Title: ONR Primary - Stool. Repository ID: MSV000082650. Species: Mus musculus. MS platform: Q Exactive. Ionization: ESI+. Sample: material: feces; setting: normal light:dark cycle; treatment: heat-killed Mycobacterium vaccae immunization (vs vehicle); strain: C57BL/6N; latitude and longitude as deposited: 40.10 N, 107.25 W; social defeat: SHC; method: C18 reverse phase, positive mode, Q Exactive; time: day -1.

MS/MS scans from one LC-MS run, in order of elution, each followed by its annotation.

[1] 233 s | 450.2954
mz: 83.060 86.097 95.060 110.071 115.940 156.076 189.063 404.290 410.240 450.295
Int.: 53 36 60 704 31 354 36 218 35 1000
annotation: [C4H7N2+] [C5H12N+] [C5H7N2+] [C5H8N3+] - [C6H10N3O2+] - [C23H38N3O3+ loss of CH2O2] - [precursor]
Result: Ion C24H40N3O5+, likely [M+H]+ of C24H39N3O5; structure open. Likely class: Carboxylic acids and derivatives. Estimated probability 0.75.

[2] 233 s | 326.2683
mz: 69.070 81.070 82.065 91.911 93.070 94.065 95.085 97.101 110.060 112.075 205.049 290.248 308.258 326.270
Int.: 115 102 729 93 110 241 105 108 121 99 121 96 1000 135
annotation: [C5H9+] [C6H9+] [C5H8N+] - [C7H9+] [C6H8N+] [C7H11+] [C7H13+] [C6H8NO+] [C6H10NO+] - [C19H32NO+ loss of 2 H2O] [C19H34NO2+ loss of H2O] [precursor]
Result: Ion formula C19H36NO3+; adduct and structure open. Estimated probability 0.99.

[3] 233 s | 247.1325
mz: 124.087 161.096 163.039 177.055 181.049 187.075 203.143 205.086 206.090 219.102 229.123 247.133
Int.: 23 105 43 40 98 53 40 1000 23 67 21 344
annotation: - [C11H13O+ loss of C4H6O2] [C9H7O3+ loss of C6H12] [C10H9O3+ loss of C5H10] - [C12H11O2+ loss of C3H8O] - [C12H13O3+ loss of C3H6] - [C13H15O3+ loss of C2H4] - [precursor]
Result: Ion formula C15H19O3+; adduct and structure open. Estimated probability 1.00.

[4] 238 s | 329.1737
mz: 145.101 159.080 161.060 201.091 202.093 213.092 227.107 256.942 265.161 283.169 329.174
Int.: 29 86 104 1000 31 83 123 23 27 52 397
annotation: - [C11H11O+] [C10H9O2+] [C13H13O2+] - [C14H13O2+] [C15H15O2+] - - [C19H23O2+ loss of CH2O2] [precursor]
Result: Ion C20H25O4+, likely [M+H]+ of C20H24O4; structure open. Likely class: Prenol lipids. Estimated probability 0.91.
Ranked candidates for C20H24O4 [M+H]+: CC1OC(=O)c2cc3c(cc21)CCC1C(C)(C(=O)O)CCCC31C 10% | none of these 90%

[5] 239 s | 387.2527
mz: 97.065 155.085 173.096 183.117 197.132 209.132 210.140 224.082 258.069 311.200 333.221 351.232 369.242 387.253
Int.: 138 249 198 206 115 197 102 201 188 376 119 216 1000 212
annotation: [C6H9O+] [C12H11+] [C12H13O+] [C14H15+] [C15H17+] [C16H17+] [C16H18+•] - - [C21H27O2+ loss of C3H8O2] [C24H29O+ loss of 3 H2O] [C24H31O2+ loss of 2 H2O] [C24H33O3+ loss of H2O] [precursor]
Result: Ion formula C24H35O4+; adduct and structure open. Estimated probability 1.00.

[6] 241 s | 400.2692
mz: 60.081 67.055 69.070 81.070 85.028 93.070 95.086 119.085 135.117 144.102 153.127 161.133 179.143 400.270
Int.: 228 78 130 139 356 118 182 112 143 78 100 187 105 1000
annotation: [C3H10N+] [C5H7+] [C5H9+] [C6H9+] [C4H5O2+] [C7H9+] [C7H11+] [C9H11+] [C10H15+] [C7H14NO2+] [C10H17O+] [C12H17+] [C12H19O+] [precursor]
Result: Fragments are those of a acylcarnitine. Mass fits CAR 14:2;O2, C21H37NO6, as [M+H]+.

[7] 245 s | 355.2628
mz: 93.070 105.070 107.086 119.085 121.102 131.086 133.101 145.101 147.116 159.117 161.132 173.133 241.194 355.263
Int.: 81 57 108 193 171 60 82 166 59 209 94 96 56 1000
annotation: [C7H9+] [C8H9+] [C8H11+] [C9H11+] [C9H13+] [C10H11+] [C10H13+] [C11H13+] [C11H15+] [C12H15+] [C12H17+] [C13H17+] [C18H25+] [precursor]
Result: Ion formula C24H35O2+; adduct and structure open. Likely class: Steroids and steroid derivatives. Estimated probability 1.00.

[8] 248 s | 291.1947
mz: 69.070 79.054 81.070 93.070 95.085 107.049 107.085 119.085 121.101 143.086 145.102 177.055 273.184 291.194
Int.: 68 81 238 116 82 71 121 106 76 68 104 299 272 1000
annotation: [C5H9+] [C6H7+] [C6H9+] [C7H9+] [C7H11+] [C7H7O+] [C8H11+] [C9H11+] [C9H13+] [C11H11+] [C11H13+] [C10H9O3+] [C18H25O2+ loss of H2O] [precursor]
Result: Ion formula C18H27O3+; adduct and structure open. Estimated probability 0.99.
